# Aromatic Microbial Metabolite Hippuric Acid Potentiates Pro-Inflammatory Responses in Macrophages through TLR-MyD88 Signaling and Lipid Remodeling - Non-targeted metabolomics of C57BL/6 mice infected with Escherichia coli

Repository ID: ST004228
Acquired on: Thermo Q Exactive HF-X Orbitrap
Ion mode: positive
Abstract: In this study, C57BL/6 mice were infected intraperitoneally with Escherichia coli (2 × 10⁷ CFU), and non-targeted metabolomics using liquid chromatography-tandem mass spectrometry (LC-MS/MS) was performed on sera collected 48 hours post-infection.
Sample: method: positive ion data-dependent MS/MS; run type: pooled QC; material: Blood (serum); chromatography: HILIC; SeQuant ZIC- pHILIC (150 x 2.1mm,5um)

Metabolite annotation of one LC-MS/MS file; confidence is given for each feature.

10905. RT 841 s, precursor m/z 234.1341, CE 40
(55.055 5) [C4H7+] (57.070 4) [C4H9+] (83.049 9) [C5H7O+] (101.060 5) [C5H9O2+] (111.045 27) [C6H7O2+] (129.055 6) [C6H9O3+] (144.993 14) (155.071 34) [C8H11O3+ loss of C2H9NO2] (173.082 36) [C8H13O4+ loss of C2H7NO] (178.123 8) (199.096 5) [C10H15O4+ loss of H2O + NH3] (217.084 7) (217.107 100) [C10H17O5+ loss of NH3] (218.155 5)
Assignment: The ion is C10H20NO5+. (p = 1.00)

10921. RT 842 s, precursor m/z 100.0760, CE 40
(55.055 4) [C4H7+ loss of CH3NO] (72.045 11) [C3H6NO+ loss of C2H4] (82.065 5) [C5H8N+ loss of H2O] (83.086 5) (85.937 4) (100.076 100) [C5H10NO+ (precursor)]
Assignment: The ion is C5H10NO+. (p = 0.99)

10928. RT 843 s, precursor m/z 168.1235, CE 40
(71.086 11) [C5H11+ loss of CH7NO4] (71.908 7) (81.070 7) (89.060 100) [C4H9O2+ loss of C2H9NO2] (95.061 9) (98.060 60) (123.011 34) (133.086 9) [C6H13O3+ loss of H2O + NH3] (151.097 52) [C6H15O4+ loss of NH3]
Assignment: The ion is C6H18NO4+. Likely class: Organooxygen compounds. (p = 1.00)

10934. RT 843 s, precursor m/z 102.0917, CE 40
(58.065 48) [C3H8N+ loss of C2H4O] (60.045 22) [C2H6NO+ loss of C3H6] (60.081 15) [C3H10N+ loss of C2H2O] (74.060 26) [C3H8NO+ loss of C2H4] (74.096 38) [C4H12N+ loss of CO] (102.092 100) [C5H12NO+ (precursor)]
Assignment: The ion is C5H12NO+. Likely class: Carboxylic acids and derivatives. (p = 1.00)

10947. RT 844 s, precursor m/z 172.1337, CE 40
(55.055 6) [C4H7+] (59.050 4) (67.055 63) [C5H7+] (70.065 9) (81.070 7) [C6H9+ loss of C3H9NO2] (83.086 7) [C6H11+ loss of C3H7NO2] (91.054 4) (95.086 9) [C7H11+ loss of C2H7NO2] (109.102 100) [C8H13+ loss of CH5NO2] (119.086 6) [C9H11+ loss of 2 H2O + NH3] (125.108 5) (126.112 24) (137.096 6) [C9H13O+ loss of H2O + NH3] (155.107 19) [C9H15O2+ loss of NH3]
Assignment: The ion is C9H18NO2+. (p = 1.00)

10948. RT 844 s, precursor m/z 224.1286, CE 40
(58.065 8) [C3H8N+] (60.081 5) [C3H10N+] (77.039 2) [C6H5+] (79.054 16) [C6H7+] (91.055 10) [C7H7+] (93.070 50) [C7H9+] (95.050 3) [C6H7O+] (103.055 2) [C8H7+] (105.045 2) (119.050 5) [C8H7O+] (121.065 18) [C8H9O+] (150.026 3) (165.055 35) [C9H9O3+ loss of C3H9N] (224.129 100) [C12H18NO3+ (precursor)]
Assignment: The ion is C12H18NO3+. (p = 1.00).
Candidates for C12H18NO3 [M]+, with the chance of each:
- 0.10 tyrosine betaine, C[N+](C)(C)C(Cc1ccc(O)cc1)C(=O)O
- 0.05 C[N+](C)(C)CC(OC(=O)O)c1ccccc1 (in silico)
- 0.85 not listed

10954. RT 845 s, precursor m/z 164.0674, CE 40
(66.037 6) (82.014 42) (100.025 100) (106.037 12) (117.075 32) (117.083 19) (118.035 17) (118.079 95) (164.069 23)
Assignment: No annotation.

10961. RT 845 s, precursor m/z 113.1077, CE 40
(68.050 16) [C4H6N+ loss of C2H7N] (70.065 82) [C4H8N+ loss of C2H5N] (79.054 8) (96.081 100) [C6H10N+ loss of NH3] (113.108 60) [C6H13N2+ (precursor)]
Assignment: C6H13N2+; most likely C6H12N2 as [M+H]+. No structure assigned. (p = 0.90)

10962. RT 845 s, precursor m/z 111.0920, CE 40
(55.054 1) [C4H7+ loss of C2H4N2] (69.070 3) [C5H9+ loss of CH2N2] (70.040 1) (70.065 17) [C4H8N+ loss of C2H3N] (82.053 8) (83.061 11) [C4H7N2+ loss of C2H4] (111.092 100) [C6H11N2+ (precursor)]
Assignment: The ion is C6H11N2+. (p = 1.00)

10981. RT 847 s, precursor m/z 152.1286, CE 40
(59.049 14) [C3H7O+ loss of C3H11NO2] (73.065 100) [C4H9O+ loss of C2H9NO2] (89.060 36) [C4H9O2+ loss of C2H9NO] (93.070 4) (117.092 9) [C6H13O2+ loss of H2O + NH3] (124.087 4) (135.081 3) (135.102 32) [C6H15O3+ loss of NH3] (136.958 3)
Assignment: C6H18NO3+; most likely C6H14O3 as [M+NH4]+. No structure assigned. Likely class: Organooxygen compounds. (p = 0.97).
Candidates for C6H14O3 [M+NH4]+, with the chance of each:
- 0.60 2-(2-Ethoxyethoxy)ethanol, CCOCCOCCO
- 0.40 not listed

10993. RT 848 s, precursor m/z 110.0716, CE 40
(56.050 4) [C3H6N+ loss of C2H2N2] (66.060 2) (68.050 3) [C4H6N+ loss of CH2N2] (83.061 43) [C4H7N2+ loss of HCN] (93.045 35) [C5H5N2+ loss of NH3] (110.072 100) [C5H8N3+ (precursor)]
Assignment: The ion is C5H8N3+. May be an in-source fragment. (p = 1.00)

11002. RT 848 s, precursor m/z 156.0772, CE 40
(82.053 2) (83.061 6) [C4H7N2+ from *Cc1cnc[nH]1] (93.045 4) [C5H5N2+ loss of CH5NO2] (95.061 7) [C5H7N2+ loss of CH3NO2] (110.072 100) [C5H8N3+ histidine immonium] (156.077 20) [C6H10N3O2+ (precursor)]
Assignment: Level 2: histidine | C6H9N3O2 | [M+H]+ | NC(Cc1cnc[nH]1)C(=O)O. Class: Carboxylic acids and derivatives.

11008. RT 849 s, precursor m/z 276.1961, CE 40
(57.070 18) [C4H9+] (161.097 8) [C11H13O+] (172.931 6) (177.128 10) [C12H17O+ loss of C5H9NO] (178.123 5) [C11H16NO+ loss of C6H10O] (217.160 8) [C15H21O+ loss of C2H5NO] (220.134 6) [C13H18NO2+ loss of C4H8] (233.190 14) [C16H25O+ loss of HNCO] (234.186 100) [C15H24NO+ loss of C2H2O] (252.897 19) (258.922 5) (259.172 5) (270.909 21) (276.196 34) [C17H26NO2+ (precursor)]
Assignment: The ion is C17H26NO2+. (p = 0.93).
Candidates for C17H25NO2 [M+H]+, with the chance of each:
- 0.10 CC(C)(C)c1cc(C2CC(=O)N2)cc(C(C)(C)C)c1O (in silico)
- 0.03 3-(3,5-ditert-butyl-2-hydroxyphenyl)prop-2-enamide, CC(C)(C)c1cc(C=CC(N)=O)c(O)c(C(C)(C)C)c1
- 0.87 not listed

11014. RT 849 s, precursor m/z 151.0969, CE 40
(73.065 10) [C4H9O+ loss of C2H6O3] (74.894 6) (81.070 14) (89.060 100) [C4H9O2+ loss of C2H6O2] (93.070 16) (95.086 7) (105.070 8) (107.086 13) (109.066 7) (109.101 9) (123.034 6) (123.080 8) (123.117 7) (133.101 6)
Assignment: C6H15O4+; most likely C6H14O4 as [M+H]+. No structure assigned. Likely class: Organooxygen compounds. (p = 1.00).
Candidates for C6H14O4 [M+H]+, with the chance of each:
- 0.52 Triethylene glycol, OCCOCCOCCO
- 0.48 not listed

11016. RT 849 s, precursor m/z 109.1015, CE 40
(67.055 73) [C5H7+ loss of C3H6] (68.050 9) (79.055 7) [C6H7+ loss of C2H6] (81.070 27) [C6H9+ loss of C2H4] (82.048 11) (83.061 12) (85.119 6) (107.086 7) (109.102 100) [C8H13+ (precursor)]
Assignment: The ion is C8H13+. (p = 1.00)

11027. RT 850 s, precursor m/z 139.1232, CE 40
(70.065 4) [C4H8N+ loss of C4H7N] (98.097 6) [C6H12N+ loss of C2H3N] (111.092 16) [C6H11N2+ loss of C2H4] (139.123 100) [C8H15N2+ (precursor)]
Assignment: The ion is C8H15N2+. (p = 1.00)

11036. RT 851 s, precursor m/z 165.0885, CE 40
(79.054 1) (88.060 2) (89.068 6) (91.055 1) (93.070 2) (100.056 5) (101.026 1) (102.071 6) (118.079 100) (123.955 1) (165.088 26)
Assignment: Unknown.

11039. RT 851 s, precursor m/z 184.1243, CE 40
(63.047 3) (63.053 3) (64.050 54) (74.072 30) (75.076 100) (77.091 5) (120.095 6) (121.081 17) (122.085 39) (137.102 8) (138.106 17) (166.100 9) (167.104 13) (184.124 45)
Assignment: No annotation.

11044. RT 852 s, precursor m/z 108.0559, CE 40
(71.047 5) (80.050 8) (81.045 100) [C4H5N2+ loss of HCN] (108.056 68) [C5H6N3+ (precursor)]
Assignment: C5H6N3+; most likely C5H5N3 as [M+H]+. No structure assigned. (p = 0.98).
Candidates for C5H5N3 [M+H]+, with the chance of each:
- 0.18 2-(1H-imidazol-5-yl)acetonitrile, N#CCc1cnc[nH]1
- 0.82 not listed

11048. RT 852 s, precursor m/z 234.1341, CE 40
(83.050 8) [C5H7O+] (89.060 5) [C4H9O2+] (96.970 2) (101.060 6) [C5H9O2+] (111.044 24) [C6H7O2+] (112.074 4) (129.055 4) (144.993 12) (155.071 25) [C8H11O3+ loss of C2H9NO2] (173.082 35) [C8H13O4+ loss of C2H7NO] (178.123 9) (199.825 3) (217.108 100) [C10H17O5+ loss of NH3]
Assignment: The ion is C10H20NO5+. (p = 1.00)

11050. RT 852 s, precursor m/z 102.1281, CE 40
(58.065 10) [C3H8N+ loss of C3H8] (60.045 10) (60.081 8) [C3H10N+ loss of C3H6] (74.060 6) (74.097 12) [C4H12N+ loss of C2H4] (102.128 100) [C6H16N+ (precursor)]
Assignment: The ion is C6H16N+. Likely class: Organonitrogen compounds. (p = 1.00)

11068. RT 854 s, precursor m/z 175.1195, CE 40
(60.056 43) (70.065 100) [C4H8N+] (71.049 1) [C4H7O+] (72.081 4) [C4H10N+] (112.087 5) [C5H10N3+ loss of CH5NO2] (116.071 40) [C5H10NO2+ from *CCCC(N)C(=O)O] (130.098 18) [C5H12N3O+ loss of CH3NO] (157.109 3) (158.093 13) [C6H12N3O2+ loss of NH3] (175.120 70) [C6H15N4O2+ (precursor)]
Assignment: Level 2: Arginine | C6H14N4O2 | [M+H]+ | N=C(N)NCCCC(N)C(=O)O. Class: Organic acids and derivatives > Carboxylic acids and derivatives.

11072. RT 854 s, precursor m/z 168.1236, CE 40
(58.065 8) (71.086 10) [C5H11+ loss of CH7NO4] (89.060 100) [C4H9O2+ loss of C2H9NO2] (98.060 50) (123.011 32) (133.086 15) [C6H13O3+ loss of H2O + NH3] (150.056 15) (151.097 55) [C6H15O4+ loss of NH3] (151.109 9)
Assignment: The ion is C6H18NO4+. Likely class: Organooxygen compounds. (p = 1.00)

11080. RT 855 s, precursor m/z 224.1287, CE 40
(58.065 7) [C3H8N+] (60.081 4) [C3H10N+] (77.039 2) [C6H5+] (79.054 13) [C6H7+] (91.054 11) [C7H7+] (93.070 45) [C7H9+] (95.049 2) [C6H7O+] (103.054 2) [C8H7+] (105.045 2) (119.049 5) [C8H7O+] (121.065 19) [C8H9O+] (150.027 3) (165.055 32) [C9H9O3+ loss of C3H9N] (224.129 100) [C12H18NO3+ (precursor)]
Assignment: The ion is C12H18NO3+. (p = 1.00).
Candidates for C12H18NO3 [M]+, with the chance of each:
- 0.10 tyrosine betaine, C[N+](C)(C)C(Cc1ccc(O)cc1)C(=O)O
- 0.05 C[N+](C)(C)CC(OC(=O)O)c1ccccc1 (in silico)
- 0.85 not listed

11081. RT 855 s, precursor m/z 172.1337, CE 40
(55.055 7) [C4H7+] (67.054 64) [C5H7+] (70.065 4) (81.070 9) [C6H9+ loss of C3H9NO2] (83.086 7) [C6H11+ loss of C3H7NO2] (91.054 4) [C7H7+ loss of C2H11NO2] (95.086 9) [C7H11+ loss of C2H7NO2] (109.101 100) [C8H13+ loss of CH5NO2] (111.045 4) (119.086 7) [C9H11+ loss of 2 H2O + NH3] (126.092 5) (126.111 27) (137.097 7) [C9H13O+ loss of H2O + NH3] (155.107 21) [C9H15O2+ loss of NH3]
Assignment: The ion is C9H18NO2+. (p = 1.00)

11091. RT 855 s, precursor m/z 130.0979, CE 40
(57.070 20) [C4H9+ loss of CH3N3O] (60.056 17) (70.065 100) [C4H8N+ loss of CH4N2O] (71.049 55) [C4H7O+ loss of CH5N3] (74.097 23) [C4H12N+ loss of CN2O] (84.045 46) [C4H6NO+ loss of CH6N2] (84.081 35) (88.076 13) [C4H10NO+ loss of CH2N2] (130.098 56) [C5H12N3O+ (precursor)]
Assignment: The ion is C5H12N3O+. May be an in-source fragment. (p = 0.99)

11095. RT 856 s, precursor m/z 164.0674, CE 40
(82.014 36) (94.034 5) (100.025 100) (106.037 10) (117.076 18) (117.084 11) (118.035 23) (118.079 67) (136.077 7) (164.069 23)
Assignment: Unknown.

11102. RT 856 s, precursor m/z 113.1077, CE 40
(58.066 8) [C3H8N+ loss of C3H5N] (70.065 67) [C4H8N+ loss of C2H5N] (79.054 8) (87.971 7) (95.061 8) (96.081 100) [C6H10N+ loss of NH3] (109.920 6) (113.108 56) [C6H13N2+ (precursor)]
Assignment: The ion is C6H13N2+. (p = 1.00)

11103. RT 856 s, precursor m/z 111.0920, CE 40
(55.055 2) [C4H7+ loss of C2H4N2] (69.070 2) [C5H9+ loss of CH2N2] (70.040 2) (70.065 16) [C4H8N+ loss of C2H3N] (82.053 5) (83.061 8) [C4H7N2+ loss of C2H4] (96.068 1) (111.092 100) [C6H11N2+ (precursor)]
Assignment: The ion is C6H11N2+. (p = 1.00)

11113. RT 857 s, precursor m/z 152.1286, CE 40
(59.050 12) [C3H7O+ loss of C3H11NO2] (73.065 100) [C4H9O+ loss of C2H9NO2] (76.894 3) (89.060 36) [C4H9O2+ loss of C2H9NO] (90.063 4) (93.129 3) (107.050 4) (117.091 6) [C6H13O2+ loss of H2O + NH3] (135.102 28) [C6H15O3+ loss of NH3]
Assignment: C6H18NO3+; most likely C6H14O3 as [M+NH4]+. No structure assigned. Likely class: Organooxygen compounds. (p = 0.97).
Candidates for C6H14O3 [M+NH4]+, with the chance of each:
- 0.60 2-(2-Ethoxyethoxy)ethanol, CCOCCOCCO
- 0.40 not listed

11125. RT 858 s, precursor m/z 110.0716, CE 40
(55.014 2) (56.050 4) [C3H6N+ loss of C2H2N2] (81.045 2) [C4H5N2+ loss of CH3N] (82.065 3) (83.061 44) [C4H7N2+ loss of HCN] (84.060 2) (93.045 28) [C5H5N2+ loss of NH3] (110.072 100) [C5H8N3+ (precursor)]
Assignment: The ion is C5H8N3+. May be an in-source fragment. (p = 1.00)

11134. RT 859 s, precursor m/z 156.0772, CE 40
(82.053 2) (83.061 6) [C4H7N2+ from *Cc1cnc[nH]1] (93.045 4) [C5H5N2+ loss of CH5NO2] (95.061 7) [C5H7N2+ loss of CH3NO2] (110.072 100) [C5H8N3+ histidine immonium] (156.077 19) [C6H10N3O2+ (precursor)]
Assignment: Putatively histidine (C6H9N3O2, [M+H]+): NC(Cc1cnc[nH]1)C(=O)O. Belongs to Organic acids and derivatives / Carboxylic acids and derivatives.

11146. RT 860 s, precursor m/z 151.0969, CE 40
(73.065 5) [C4H9O+ loss of C2H6O3] (81.070 8) (89.060 100) [C4H9O2+ loss of C2H6O2] (93.070 17) (95.086 10) (105.070 11) (107.086 13) (109.065 10) (123.034 7) (123.081 8) (123.118 6) (133.102 6)
Assignment: C6H15O4+; most likely C6H14O4 as [M+H]+. No structure assigned. Likely class: Organooxygen compounds. (p = 1.00).
Candidates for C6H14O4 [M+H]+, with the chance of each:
- 0.52 Triethylene glycol, OCCOCCOCCO
- 0.48 not listed
